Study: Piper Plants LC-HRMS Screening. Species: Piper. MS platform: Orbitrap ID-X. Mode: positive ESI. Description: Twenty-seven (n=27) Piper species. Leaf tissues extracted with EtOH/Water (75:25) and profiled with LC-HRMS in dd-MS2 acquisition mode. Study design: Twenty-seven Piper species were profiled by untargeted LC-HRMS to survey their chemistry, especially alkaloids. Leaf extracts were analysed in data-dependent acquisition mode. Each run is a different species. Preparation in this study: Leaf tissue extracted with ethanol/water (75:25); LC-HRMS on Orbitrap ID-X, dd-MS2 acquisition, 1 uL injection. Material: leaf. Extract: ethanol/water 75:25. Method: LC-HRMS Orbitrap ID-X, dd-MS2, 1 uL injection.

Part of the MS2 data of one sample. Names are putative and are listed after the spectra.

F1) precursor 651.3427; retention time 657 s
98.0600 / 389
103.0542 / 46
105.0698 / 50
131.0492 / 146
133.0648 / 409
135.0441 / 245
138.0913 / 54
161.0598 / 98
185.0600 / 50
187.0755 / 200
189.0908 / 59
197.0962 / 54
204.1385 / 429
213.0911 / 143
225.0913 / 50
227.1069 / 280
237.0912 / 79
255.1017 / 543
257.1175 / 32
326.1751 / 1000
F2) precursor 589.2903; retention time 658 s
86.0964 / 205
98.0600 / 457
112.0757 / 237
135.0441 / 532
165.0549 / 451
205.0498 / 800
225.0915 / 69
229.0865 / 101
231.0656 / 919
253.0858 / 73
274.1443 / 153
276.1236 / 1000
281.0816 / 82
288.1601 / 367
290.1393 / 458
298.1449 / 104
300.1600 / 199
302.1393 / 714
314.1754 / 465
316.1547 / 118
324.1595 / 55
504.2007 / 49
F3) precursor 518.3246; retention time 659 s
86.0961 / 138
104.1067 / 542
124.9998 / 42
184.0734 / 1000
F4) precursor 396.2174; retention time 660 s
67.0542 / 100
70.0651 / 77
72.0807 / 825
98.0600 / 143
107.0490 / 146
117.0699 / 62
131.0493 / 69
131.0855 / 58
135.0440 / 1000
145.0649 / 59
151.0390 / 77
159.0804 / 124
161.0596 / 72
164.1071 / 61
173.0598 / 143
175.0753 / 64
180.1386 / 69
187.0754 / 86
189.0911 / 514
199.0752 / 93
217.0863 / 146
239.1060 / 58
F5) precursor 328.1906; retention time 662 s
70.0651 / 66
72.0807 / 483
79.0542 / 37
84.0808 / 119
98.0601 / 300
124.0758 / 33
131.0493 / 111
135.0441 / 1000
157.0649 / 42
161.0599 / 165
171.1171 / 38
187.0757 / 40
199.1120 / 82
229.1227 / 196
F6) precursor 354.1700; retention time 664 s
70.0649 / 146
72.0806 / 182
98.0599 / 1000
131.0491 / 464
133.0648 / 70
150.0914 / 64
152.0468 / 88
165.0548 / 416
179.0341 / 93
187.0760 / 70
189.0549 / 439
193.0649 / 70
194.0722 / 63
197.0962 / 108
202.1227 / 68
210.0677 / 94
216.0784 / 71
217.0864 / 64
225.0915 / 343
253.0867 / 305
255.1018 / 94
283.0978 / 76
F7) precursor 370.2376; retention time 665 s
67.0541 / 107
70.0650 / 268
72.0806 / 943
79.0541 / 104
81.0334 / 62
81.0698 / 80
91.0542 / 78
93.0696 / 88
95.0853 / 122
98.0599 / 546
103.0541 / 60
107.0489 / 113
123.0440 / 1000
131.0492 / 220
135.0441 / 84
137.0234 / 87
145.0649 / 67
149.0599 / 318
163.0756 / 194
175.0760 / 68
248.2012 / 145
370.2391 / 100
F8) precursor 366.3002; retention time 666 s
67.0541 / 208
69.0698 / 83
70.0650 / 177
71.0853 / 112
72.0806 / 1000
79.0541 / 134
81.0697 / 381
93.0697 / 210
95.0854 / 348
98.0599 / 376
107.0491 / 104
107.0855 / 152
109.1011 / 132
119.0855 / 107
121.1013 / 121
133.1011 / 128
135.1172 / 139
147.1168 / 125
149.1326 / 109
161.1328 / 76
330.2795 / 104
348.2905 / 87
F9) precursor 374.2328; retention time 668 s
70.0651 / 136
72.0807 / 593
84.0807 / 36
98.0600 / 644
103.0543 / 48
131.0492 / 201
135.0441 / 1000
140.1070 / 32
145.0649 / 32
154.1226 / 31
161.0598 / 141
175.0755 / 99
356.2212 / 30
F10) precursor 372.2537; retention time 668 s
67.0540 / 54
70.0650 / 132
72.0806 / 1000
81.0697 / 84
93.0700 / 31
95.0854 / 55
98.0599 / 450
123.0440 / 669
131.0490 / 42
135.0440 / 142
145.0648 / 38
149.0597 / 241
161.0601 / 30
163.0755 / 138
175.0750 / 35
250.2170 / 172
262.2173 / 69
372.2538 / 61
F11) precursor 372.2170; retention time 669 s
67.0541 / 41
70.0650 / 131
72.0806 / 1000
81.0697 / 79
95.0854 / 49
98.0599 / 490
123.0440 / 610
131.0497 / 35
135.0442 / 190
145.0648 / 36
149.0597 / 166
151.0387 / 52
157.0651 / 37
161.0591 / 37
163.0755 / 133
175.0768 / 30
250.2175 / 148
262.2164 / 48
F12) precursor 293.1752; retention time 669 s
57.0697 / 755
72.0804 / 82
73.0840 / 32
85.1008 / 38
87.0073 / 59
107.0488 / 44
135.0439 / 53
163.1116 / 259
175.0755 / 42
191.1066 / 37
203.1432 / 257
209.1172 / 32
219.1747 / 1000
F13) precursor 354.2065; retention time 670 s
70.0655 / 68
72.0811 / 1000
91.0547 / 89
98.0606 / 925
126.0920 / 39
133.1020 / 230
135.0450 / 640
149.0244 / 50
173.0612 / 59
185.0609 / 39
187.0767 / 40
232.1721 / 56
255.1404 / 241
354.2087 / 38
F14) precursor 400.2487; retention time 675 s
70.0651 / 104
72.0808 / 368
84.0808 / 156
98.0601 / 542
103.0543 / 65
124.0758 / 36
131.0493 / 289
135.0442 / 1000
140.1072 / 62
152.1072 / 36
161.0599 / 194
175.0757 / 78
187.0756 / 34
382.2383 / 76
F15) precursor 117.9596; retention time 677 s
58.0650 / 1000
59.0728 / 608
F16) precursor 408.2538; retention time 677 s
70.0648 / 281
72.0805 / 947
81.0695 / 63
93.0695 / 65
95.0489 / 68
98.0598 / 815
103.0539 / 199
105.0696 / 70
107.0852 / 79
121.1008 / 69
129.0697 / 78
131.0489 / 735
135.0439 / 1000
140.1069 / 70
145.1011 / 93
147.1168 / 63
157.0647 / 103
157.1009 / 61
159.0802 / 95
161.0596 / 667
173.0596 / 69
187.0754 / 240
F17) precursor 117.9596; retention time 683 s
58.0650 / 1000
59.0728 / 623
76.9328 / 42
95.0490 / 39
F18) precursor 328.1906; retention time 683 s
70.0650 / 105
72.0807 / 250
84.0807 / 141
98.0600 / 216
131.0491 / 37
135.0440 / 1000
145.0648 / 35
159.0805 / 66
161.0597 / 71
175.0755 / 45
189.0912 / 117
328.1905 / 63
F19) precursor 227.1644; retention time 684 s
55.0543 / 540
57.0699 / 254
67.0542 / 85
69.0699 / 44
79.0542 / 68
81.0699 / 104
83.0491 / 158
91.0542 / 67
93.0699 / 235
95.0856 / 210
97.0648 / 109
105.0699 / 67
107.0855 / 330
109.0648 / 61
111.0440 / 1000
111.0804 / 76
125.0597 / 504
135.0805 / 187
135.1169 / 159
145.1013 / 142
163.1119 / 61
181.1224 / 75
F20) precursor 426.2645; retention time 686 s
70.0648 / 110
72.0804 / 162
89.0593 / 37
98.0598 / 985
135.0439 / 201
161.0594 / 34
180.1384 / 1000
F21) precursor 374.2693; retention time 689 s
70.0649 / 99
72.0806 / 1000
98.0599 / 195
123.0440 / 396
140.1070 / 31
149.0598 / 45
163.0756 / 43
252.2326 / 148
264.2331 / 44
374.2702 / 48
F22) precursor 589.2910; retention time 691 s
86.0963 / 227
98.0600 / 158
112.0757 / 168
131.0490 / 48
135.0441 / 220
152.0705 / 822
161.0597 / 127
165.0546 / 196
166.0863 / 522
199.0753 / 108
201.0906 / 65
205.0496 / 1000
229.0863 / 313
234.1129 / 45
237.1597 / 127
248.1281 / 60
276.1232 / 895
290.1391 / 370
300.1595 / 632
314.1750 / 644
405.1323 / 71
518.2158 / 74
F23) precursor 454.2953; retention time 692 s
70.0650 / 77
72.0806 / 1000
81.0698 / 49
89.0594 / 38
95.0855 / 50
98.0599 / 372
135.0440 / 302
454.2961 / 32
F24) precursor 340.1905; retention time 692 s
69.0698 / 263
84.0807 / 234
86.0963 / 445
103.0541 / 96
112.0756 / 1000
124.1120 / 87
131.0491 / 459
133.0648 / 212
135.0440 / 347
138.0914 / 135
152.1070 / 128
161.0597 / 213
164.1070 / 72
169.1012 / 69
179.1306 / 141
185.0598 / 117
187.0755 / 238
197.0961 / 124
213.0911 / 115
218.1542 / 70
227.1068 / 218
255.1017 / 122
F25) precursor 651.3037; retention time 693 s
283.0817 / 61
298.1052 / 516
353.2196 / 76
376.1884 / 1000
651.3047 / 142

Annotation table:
F1 (651.3427): Composition C40H47N2O6+; not identified further. Likely class: Benzodioxoles. Confidence 1.00.
Peak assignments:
98.0600 C5H8NO+
103.0542 C8H7+
105.0698 C8H9+
131.0492 C9H7O+
133.0648 C9H9O+
135.0441 C8H7O2+
138.0913 C8H12NO+
161.0598 C10H9O2+
185.0600 C12H9O2+
187.0755 C12H11O2+
189.0908 C12H13O2+
197.0962 C14H13O+
204.1385 C13H18NO+
213.0911 C14H13O2+
225.0913 C15H13O2+
227.1069 C15H15O2+
237.0912 C16H13O2+
255.1017 C16H15O3+
326.1751 C20H24NO3+
F2 (589.2903): Likely formula C34H40N2O7 ([M+H]+, ion C34H41N2O7+). Likely class: Benzodioxoles.
Peak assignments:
86.0964 C5H12N+
98.0600 C5H8NO+
112.0757 C6H10NO+
135.0441 C8H7O2+
165.0549 C9H9O3+
205.0498 C11H9O4+
225.0915 C15H13O2+
229.0865 C14H13O3+
231.0656 C13H11O4+
253.0858 C16H13O3+
274.1443 C16H20NO3+
276.1236 C15H18NO4+
281.0816 C17H13O4+
288.1601 C17H22NO3+
290.1393 C16H20NO4+
300.1600 C18H22NO3+
302.1393 C17H20NO4+
314.1754 C19H24NO3+
316.1547 C18H22NO4+
324.1595 C20H22NO3+
504.2007 C29H30NO7+ (loss of C5H11N)
F3 (518.3246): Fragments are those of a lysophosphatidylcholine. Mass fits LPC 18:3, C26H48NO7P, as [M+H]+. The chain is known only by its carbons and double bonds.
Peak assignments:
86.0961 C5H12N+
104.1067 C5H14NO+
124.9998 C2H6O4P+
184.0734 C5H15NO4P+
F4 (396.2174): Ion formula probably C24H30NO4+. Confidence 0.61.
Peak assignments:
67.0542 C5H7+
70.0651 C4H8N+
72.0807 C4H10N+
98.0600 C5H8NO+
107.0490 C7H7O+
117.0699 C9H9+
131.0493 C9H7O+
131.0855 C10H11+
135.0440 C8H7O2+
145.0649 C10H9O+
151.0390 C8H7O3+
159.0804 C11H11O+
161.0596 C10H9O2+
164.1071 C10H14NO+
173.0598 C11H9O2+
175.0753 C11H11O2+
180.1386 C11H18NO+
187.0754 C12H11O2+
189.0911 C12H13O2+
199.0752 C13H11O2+
217.0863 C13H13O3+
239.1060 C16H15O2+
F5 (328.1906): Level 3: related to the [M+H]+ ion of Pipernonaline, O=C(C=CCCCCC=Cc1ccc2c(c1)OCO2)N1CCCCC1, with -CH2 (-14.0157 Da). Ion C20H26NO3+, neutral C20H25NO3. Likely change: one CH2 fewer (demethylated form or lower homolog). The scaffold is a hypothesis.
Peak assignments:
70.0651 C4H8N+
72.0807 C4H10N+
79.0542 C6H7+
84.0808 C5H10N+
98.0601 C5H8NO+
124.0758 C7H10NO+
131.0493 C9H7O+
135.0441 C8H7O2+
157.0649 C11H9O+
161.0599 C10H9O2+
171.1171 C13H15+
187.0757 C12H11O2+
199.1120 C14H15O+
229.1227 C15H17O2+ (loss of C5H9NO)
F6 (354.1700): Ion formula probably C21H24NO4+.
Peak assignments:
70.0649 C4H8N+
72.0806 C4H10N+
98.0599 C5H8NO+
131.0491 C9H7O+
133.0648 C9H9O+
150.0914 C9H12NO+
165.0548 C9H9O3+
179.0341 C9H7O4+
187.0760 C12H11O2+
189.0549 C11H9O3+
193.0649 C14H9O+
197.0962 C14H13O+
202.1227 C13H16NO+
217.0864 C13H13O3+
225.0915 C15H13O2+
253.0867 C16H13O3+
255.1018 C16H15O3+ (loss of C5H9NO)
F7 (370.2376): Likely formula C23H31NO3 ([M+H]+, ion C23H32NO3+). Confidence 0.89.
Peak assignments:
67.0541 C5H7+
70.0650 C4H8N+
72.0806 C4H10N+
79.0541 C6H7+
81.0334 C5H5O+
81.0698 C6H9+
91.0542 C7H7+
93.0696 C7H9+
95.0853 C7H11+
98.0599 C5H8NO+
103.0541 C8H7+
107.0489 C7H7O+
123.0440 C7H7O2+
131.0492 C9H7O+
135.0441 C8H7O2+
137.0234 C7H5O3+
145.0649 C10H9O+
149.0599 C9H9O2+
163.0756 C10H11O2+
175.0760 C11H11O2+
248.2012 C16H26NO+
370.2391 precursor
Structure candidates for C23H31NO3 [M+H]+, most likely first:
O=C(C=CC=CCCCCCCC=Cc1ccc(O)c(O)c1)N1CCCC1 (in silico), p=0.13
none of these, p=0.87
F8 (366.3002): Likely formula C22H39NO3 ([M+H]+, ion C22H40NO3+).
Peak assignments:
67.0541 C5H7+
69.0698 C5H9+
70.0650 C4H8N+
71.0853 C5H11+
72.0806 C4H10N+
79.0541 C6H7+
81.0697 C6H9+
93.0697 C7H9+
95.0854 C7H11+
98.0599 C5H8NO+
107.0491 C7H7O+
107.0855 C8H11+
109.1011 C8H13+
119.0855 C9H11+
121.1013 C9H13+
133.1011 C10H13+
135.1172 C10H15+
147.1168 C11H15+
149.1326 C11H17+
161.1328 C12H17+
330.2795 C22H36NO+ (loss of 2 H2O)
348.2905 C22H38NO2+ (loss of H2O)
F9 (374.2328): Composition C22H32NO4+; not identified further. Likely class: Benzodioxoles.
Peak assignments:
70.0651 C4H8N+
72.0807 C4H10N+
98.0600 C5H8NO+
103.0543 C8H7+
131.0492 C9H7O+
135.0441 C8H7O2+
161.0598 C10H9O2+
175.0755 C11H11O2+
F10 (372.2537): Likely formula C23H33NO3 ([M+H]+, ion C23H34NO3+).
Peak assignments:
67.0540 C5H7+
70.0650 C4H8N+
72.0806 C4H10N+
81.0697 C6H9+
95.0854 C7H11+
98.0599 C5H8NO+
123.0440 C7H7O2+
131.0490 C9H7O+
135.0440 C8H7O2+
149.0597 C9H9O2+
163.0755 C10H11O2+
250.2170 C16H28NO+
262.2173 C17H28NO+
372.2538 precursor
Structure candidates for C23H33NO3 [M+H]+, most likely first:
O=C(C=CCCCCCCCCC=Cc1ccc(O)c(O)c1)N1CCCC1 (in silico), p=0.08
O=C(CCCCCCCCCC=Cc1ccc2c(c1)OCO2)N1CCCC1 (in silico), p=0.04
none of these, p=0.88
F11 (372.2170): Composition C22H30NO4+; not identified further. Likely class: Benzodioxoles.
Peak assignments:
67.0541 C5H7+
70.0650 C4H8N+
72.0806 C4H10N+
81.0697 C6H9+
95.0854 C7H11+
98.0599 C5H8NO+
123.0440 C7H7O2+
135.0442 C8H7O2+
149.0597 C9H9O2+
151.0387 C8H7O3+
163.0755 C10H11O2+
F12 (293.1752): Likely formula C17H24O4 ([M+H]+, ion C17H25O4+).
Peak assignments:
57.0697 C4H9+
87.0073 C3H3O3+
107.0488 C7H7O+
135.0439 C8H7O2+
163.1116 C11H15O+
175.0755 C11H11O2+
203.1432 C14H19O+ (loss of C3H6O3)
219.1747 C15H23O+ (loss of C2H2O3)
Structure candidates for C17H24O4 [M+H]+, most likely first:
3-(3,5-ditert-butyl-4-hydroxyphenyl)-2-oxopropanoic acid, CC(C)(C)c1cc(CC(=O)C(=O)O)cc(C(C)(C)C)c1O, p=0.48
none of these, p=0.52
F13 (354.2065): Composition C22H28NO3+; not identified further. Another ion of the same compound would help confirm this.
Peak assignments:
70.0655 C4H8N+
72.0811 C4H10N+
91.0547 C7H7+
98.0606 C5H8NO+
133.1020 C10H13+
135.0450 C8H7O2+
354.2087 precursor
F14 (400.2487): Likely formula C24H33NO4 ([M+H]+, ion C24H34NO4+). Likely class: Benzodioxoles. Confidence 0.92.
Peak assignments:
70.0651 C4H8N+
72.0808 C4H10N+
84.0808 C5H10N+
98.0601 C5H8NO+
103.0543 C8H7+
131.0493 C9H7O+
135.0442 C8H7O2+
140.1072 C8H14NO+
161.0599 C10H9O2+
175.0757 C11H11O2+
382.2383 C24H32NO3+ (loss of H2O)
F15 (117.9596): No annotation.
F16 (408.2538): Composition C26H34NO3+; not identified further. Likely class: Benzodioxoles.
Peak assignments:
70.0648 C4H8N+
72.0805 C4H10N+
81.0695 C6H9+
93.0695 C7H9+
95.0489 C6H7O+
98.0598 C5H8NO+
103.0539 C8H7+
105.0696 C8H9+
107.0852 C8H11+
121.1008 C9H13+
129.0697 C10H9+
131.0489 C9H7O+
135.0439 C8H7O2+
140.1069 C8H14NO+
145.1011 C11H13+
147.1168 C11H15+
157.0647 C11H9O+
157.1009 C12H13+
159.0802 C11H11O+
161.0596 C10H9O2+
173.0596 C11H9O2+
187.0754 C12H11O2+
F17 (117.9596): No confident match or formula.
F18 (328.1906): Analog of Pipernonaline (O=C(C=CCCCCC=Cc1ccc2c(c1)OCO2)N1CCCCC1); mass difference -14.0157, -CH2. Ion C20H26NO3+, neutral C20H25NO3. Treat the relationship as a lead only.
Peak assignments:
70.0650 C4H8N+
72.0807 C4H10N+
84.0807 C5H10N+
98.0600 C5H8NO+
131.0491 C9H7O+
135.0440 C8H7O2+
145.0648 C10H9O+
161.0597 C10H9O2+
175.0755 C11H11O2+
189.0912 C12H13O2+
328.1905 precursor
F19 (227.1644): Likely formula C13H22O3 ([M+H]+, ion C13H23O3+). Confidence 0.97.
Peak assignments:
55.0543 C4H7+
57.0699 C4H9+
67.0542 C5H7+
69.0699 C5H9+
79.0542 C6H7+
81.0699 C6H9+
83.0491 C5H7O+
91.0542 C7H7+
93.0699 C7H9+
95.0856 C7H11+
97.0648 C6H9O+
105.0699 C8H9+
107.0855 C8H11+
109.0648 C7H9O+
111.0440 C6H7O2+
111.0804 C7H11O+
125.0597 C7H9O2+
135.1169 C10H15+ (loss of C3H8O3)
145.1013 C11H13+ (loss of C2H10O3)
163.1119 C11H15O+ (loss of C2H8O2)
181.1224 C11H17O2+ (loss of C2H6O)
F20 (426.2645): Ion formula probably C26H36NO4+.
Peak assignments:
70.0648 C4H8N+
72.0804 C4H10N+
98.0598 C5H8NO+
135.0439 C8H7O2+
180.1384 C11H18NO+
Structure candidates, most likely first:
CCCC=C(CC(=O)N1CCCC1)c1c(O)cc(C)c2c1OC1(CCCCC1)CC2=O as [M+H]+, p=0.34
16-phenoxy tetranor PGF2alpha cyclopropyl methyl amide, O=C(CCCC=CCC1C(O)CC(O)C1C=CC(O)COc1ccccc1)NCC1CC1 as [M+H-H2O]+, p=0.03
none of these, p=0.63
F21 (374.2693): Composition C23H36NO3+; not identified further. Confidence 0.99.
Peak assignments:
70.0649 C4H8N+
72.0806 C4H10N+
98.0599 C5H8NO+
123.0440 C7H7O2+
149.0598 C9H9O2+
163.0756 C10H11O2+
252.2326 C16H30NO+
264.2331 C17H30NO+
374.2702 precursor
F22 (589.2910): Likely formula C34H40N2O7 ([M+H]+, ion C34H41N2O7+). Likely class: Benzodioxoles. Confidence 0.92.
Peak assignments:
86.0963 C5H12N+
98.0600 C5H8NO+
112.0757 C6H10NO+
131.0490 C9H7O+
135.0441 C8H7O2+
152.0705 C8H10NO2+
161.0597 C10H9O2+
165.0546 C9H9O3+
166.0863 C9H12NO2+
199.0753 C13H11O2+
201.0906 C13H13O2+
205.0496 C11H9O4+
229.0863 C14H13O3+
234.1129 C13H16NO3+
237.1597 C13H21N2O2+
248.1281 C14H18NO3+
276.1232 C15H18NO4+
290.1391 C16H20NO4+
300.1595 C18H22NO3+
314.1750 C19H24NO3+
405.1323 C24H21O6+
518.2158 C30H32NO7+ (loss of C4H9N)
F23 (454.2953): Composition C28H40NO4+; not identified further. Likely class: Benzodioxoles.
Peak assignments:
70.0650 C4H8N+
72.0806 C4H10N+
81.0698 C6H9+
95.0855 C7H11+
98.0599 C5H8NO+
135.0440 C8H7O2+
454.2961 precursor
F24 (340.1905): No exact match. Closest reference: Pipernonaline, O=C(C=CCCCCC=Cc1ccc2c(c1)OCO2)N1CCCCC1 ([M+H]+ 342.2064), shifted by -2.0157 (-H2). That gives C21H25NO3 ([M+H]+). The formula is firmer than the structure.
Peak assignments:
69.0698 C5H9+
84.0807 C5H10N+
86.0963 C5H12N+
103.0541 C8H7+
112.0756 C6H10NO+
124.1120 C8H14N+
131.0491 C9H7O+
133.0648 C9H9O+
135.0440 C8H7O2+
138.0914 C8H12NO+
161.0597 C10H9O2+
169.1012 C13H13+
185.0598 C12H9O2+
187.0755 C12H11O2+
197.0961 C14H13O+
213.0911 C14H13O2+
218.1542 C14H20NO+
227.1068 C15H15O2+
255.1017 C16H15O3+ (loss of C5H11N)
F25 (651.3037): No confident match or formula.
